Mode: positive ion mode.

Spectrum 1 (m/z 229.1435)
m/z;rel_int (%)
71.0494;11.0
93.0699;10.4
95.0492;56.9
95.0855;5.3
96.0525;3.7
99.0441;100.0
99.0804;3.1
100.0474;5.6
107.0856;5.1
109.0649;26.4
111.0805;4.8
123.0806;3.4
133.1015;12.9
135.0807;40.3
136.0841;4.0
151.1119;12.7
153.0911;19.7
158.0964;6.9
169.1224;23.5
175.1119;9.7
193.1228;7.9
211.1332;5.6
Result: Likely formula C12H20O4 ([M+H]+, ion C12H21O4+). Estimated probability 0.96. Eluted at 132 s.
Peak formulas, by exact mass: m/z 71.0494 C4H7O+; m/z 93.0699 C7H9+; m/z 95.0492 C6H7O+; m/z 95.0855 C7H11+; m/z 99.0441 C5H7O2+; m/z 107.0856 C8H11+; m/z 109.0649 C7H9O+; m/z 111.0805 C7H11O+; m/z 133.1015 C10H13+ (loss of C2H8O4); m/z 135.0807 C9H11O+ (loss of C3H10O3); m/z 151.1119 C10H15O+ (loss of C2H6O3); m/z 153.0911 C9H13O2+ (loss of C3H8O2); m/z 169.1224 C10H17O2+ (loss of C2H4O2); m/z 175.1119 C12H15O+ (loss of 3 H2O); m/z 193.1228 C12H17O2+ (loss of 2 H2O); m/z 211.1332 C12H19O3+ (loss of H2O)
Ranked candidates for C12H20O4 [M+H]+: 0.10 11-hydroxydodecane-2,5,8-trione, CC(=O)CCC(=O)CCC(=O)CCC(C)O; 0.90 not listed

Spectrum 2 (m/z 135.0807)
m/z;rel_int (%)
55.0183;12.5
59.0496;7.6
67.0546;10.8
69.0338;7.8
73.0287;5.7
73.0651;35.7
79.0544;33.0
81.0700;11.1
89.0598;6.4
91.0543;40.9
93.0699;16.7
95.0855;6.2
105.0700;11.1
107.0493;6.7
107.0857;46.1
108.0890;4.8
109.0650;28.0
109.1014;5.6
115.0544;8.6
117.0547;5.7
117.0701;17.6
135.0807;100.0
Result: Ion formula C9H11O+; adduct and structure open. Estimated probability 1.00. Possibly an in-source product of scan 1. Eluted at 133 s.
Peak formulas, by exact mass: m/z 55.0183 C3H3O+ (loss of C6H8); m/z 59.0496 C3H7O+ (loss of C6H4); m/z 67.0546 C5H7+ (loss of C4H4O); m/z 69.0338 C4H5O+ (loss of C5H6); m/z 79.0544 C6H7+ (loss of C3H4O); m/z 81.0700 C6H9+ (loss of C3H2O); m/z 91.0543 C7H7+ (loss of C2H4O); m/z 93.0699 C7H9+ (loss of C2H2O); m/z 105.0700 C8H9+ (loss of CH2O); m/z 107.0493 C7H7O+ (loss of C2H4); m/z 107.0857 C8H11+ (loss of CO); m/z 109.0650 C7H9O+ (loss of C2H2); m/z 117.0701 C9H9+ (loss of H2O); m/z 135.0807 precursor

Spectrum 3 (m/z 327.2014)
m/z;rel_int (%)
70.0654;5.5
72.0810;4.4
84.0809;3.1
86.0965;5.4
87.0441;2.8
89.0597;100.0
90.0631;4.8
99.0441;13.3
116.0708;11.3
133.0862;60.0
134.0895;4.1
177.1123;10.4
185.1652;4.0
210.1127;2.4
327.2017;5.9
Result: Best structure, with high confidence: heptaethylene glycol, OCCOCCOCCOCCOCCOCCOCCO (C14H30O8, [M+H]+). Estimated probability 0.97. Eluted at 133 s.
Peak formulas, by exact mass: m/z 89.0597 C4H9O2+ (piece *CCOCCO); m/z 99.0441 C5H7O2+; m/z 133.0862 C6H13O3+ (piece *CCOCCOCCO); m/z 177.1123 C8H17O4+ (piece *CCOCCOCCOCCO); m/z 327.2017 precursor
Ranked candidates for C14H30O8 [M+H]+: 0.97 heptaethylene glycol, OCCOCCOCCOCCOCCOCCOCCO; 0.03 not listed

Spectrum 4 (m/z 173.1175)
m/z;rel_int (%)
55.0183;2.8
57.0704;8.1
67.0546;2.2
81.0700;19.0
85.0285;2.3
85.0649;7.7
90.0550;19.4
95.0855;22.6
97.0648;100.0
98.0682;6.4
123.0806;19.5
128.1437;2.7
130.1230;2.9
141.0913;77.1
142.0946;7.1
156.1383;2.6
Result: Likely formula C9H16O3 ([M+H]+, ion C9H17O3+). Estimated probability 0.96. Eluted at 133 s.
Peak formulas, by exact mass: m/z 57.0704 C4H9+; m/z 81.0700 C6H9+ (loss of C3H8O3); m/z 85.0649 C5H9O+ (loss of C4H8O2); m/z 95.0855 C7H11+ (loss of C2H6O3); m/z 97.0648 C6H9O+ (loss of C3H8O2); m/z 123.0806 C8H11O+ (loss of CH6O2); m/z 141.0913 C8H13O2+ (loss of CH4O)
Ranked candidates for C9H16O3 [M+H]+: 0.11 methyl 3-(oxan-3-yl)propanoate, COC(=O)CCC1CCCOC1; 0.89 not listed

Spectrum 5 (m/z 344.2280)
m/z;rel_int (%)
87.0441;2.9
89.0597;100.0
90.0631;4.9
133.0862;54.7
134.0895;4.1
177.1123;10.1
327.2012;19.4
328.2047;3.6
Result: heptaethylene glycol, OCCOCCOCCOCCOCCOCCOCCO or a close isomer (C14H30O8, [M+NH4]+). Estimated probability 0.98. Eluted at 133 s.
Peak formulas, by exact mass: m/z 89.0597 C4H9O2+; m/z 133.0862 C6H13O3+; m/z 177.1123 C8H17O4+; m/z 327.2012 C14H31O8+ (loss of NH3)
Ranked candidates for C14H30O8 [M+NH4]+: 0.48 heptaethylene glycol, OCCOCCOCCOCCOCCOCCOCCO; 0.52 not listed

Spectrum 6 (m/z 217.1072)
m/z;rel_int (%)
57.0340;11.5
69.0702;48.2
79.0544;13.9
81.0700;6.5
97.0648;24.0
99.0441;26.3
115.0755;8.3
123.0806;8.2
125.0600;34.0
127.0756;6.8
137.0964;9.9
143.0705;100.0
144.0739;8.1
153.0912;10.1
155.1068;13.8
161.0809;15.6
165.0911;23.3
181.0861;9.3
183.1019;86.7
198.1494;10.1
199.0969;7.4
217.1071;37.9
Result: Ion formula C10H17O5+; adduct and structure open. Estimated probability 0.98. Eluted at 130 s.
Peak formulas, by exact mass: m/z 57.0340 C3H5O+; m/z 69.0702 C5H9+; m/z 79.0544 C6H7+; m/z 81.0700 C6H9+; m/z 97.0648 C6H9O+; m/z 99.0441 C5H7O2+; m/z 115.0755 C6H11O2+; m/z 123.0806 C8H11O+ (loss of C2H6O4); m/z 125.0600 C7H9O2+ (loss of C3H8O3); m/z 127.0756 C7H11O2+ (loss of C3H6O3); m/z 137.0964 C9H13O+ (loss of CH4O4); m/z 143.0705 C7H11O3+ (loss of C3H6O2); m/z 153.0912 C9H13O2+ (loss of CH2O2 + H2O); m/z 155.1068 C9H15O2+ (loss of CH2O3); m/z 161.0809 C7H13O4+ (loss of C3H4O); m/z 181.0861 C10H13O3+ (loss of 2 H2O); m/z 199.0969 C10H15O4+ (loss of H2O); m/z 217.1071 precursor

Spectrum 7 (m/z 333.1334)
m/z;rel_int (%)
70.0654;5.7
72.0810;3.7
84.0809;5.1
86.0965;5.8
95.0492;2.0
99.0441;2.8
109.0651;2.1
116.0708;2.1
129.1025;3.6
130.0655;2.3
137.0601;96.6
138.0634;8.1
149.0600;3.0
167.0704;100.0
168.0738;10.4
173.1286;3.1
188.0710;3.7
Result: Ion formula C18H21O6+; adduct and structure open. Estimated probability 1.00. Eluted at 130 s.
Peak formulas, by exact mass: m/z 137.0601 C8H9O2+; m/z 167.0704 C9H11O3+

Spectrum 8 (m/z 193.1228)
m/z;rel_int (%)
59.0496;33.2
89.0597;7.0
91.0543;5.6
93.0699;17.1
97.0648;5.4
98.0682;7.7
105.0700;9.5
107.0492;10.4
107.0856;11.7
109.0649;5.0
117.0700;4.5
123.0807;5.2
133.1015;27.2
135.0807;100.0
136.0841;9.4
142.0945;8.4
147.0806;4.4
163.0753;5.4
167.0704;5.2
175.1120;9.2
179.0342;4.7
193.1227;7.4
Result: Ion formula C12H17O2+; adduct and structure open. Estimated probability 1.00. Eluted at 134 s.
Peak formulas, by exact mass: m/z 59.0496 C3H7O+; m/z 91.0543 C7H7+; m/z 93.0699 C7H9+; m/z 97.0648 C6H9O+ (loss of C6H8O); m/z 105.0700 C8H9+ (loss of C4H8O2); m/z 107.0492 C7H7O+ (loss of C5H10O); m/z 107.0856 C8H11+ (loss of C4H6O2); m/z 109.0649 C7H9O+ (loss of C5H8O); m/z 117.0700 C9H9+ (loss of C3H8O2); m/z 123.0807 C8H11O+ (loss of C4H6O); m/z 133.1015 C10H13+ (loss of C2H4O2); m/z 135.0807 C9H11O+ (loss of C3H6O); m/z 147.0806 C10H11O+ (loss of C2H6O); m/z 163.0753 C10H11O2+ (loss of C2H6); m/z 175.1120 C12H15O+ (loss of H2O); m/z 193.1227 precursor

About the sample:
Sample origin: Homo sapiens
Mass spectrometer: Q Exactive
Study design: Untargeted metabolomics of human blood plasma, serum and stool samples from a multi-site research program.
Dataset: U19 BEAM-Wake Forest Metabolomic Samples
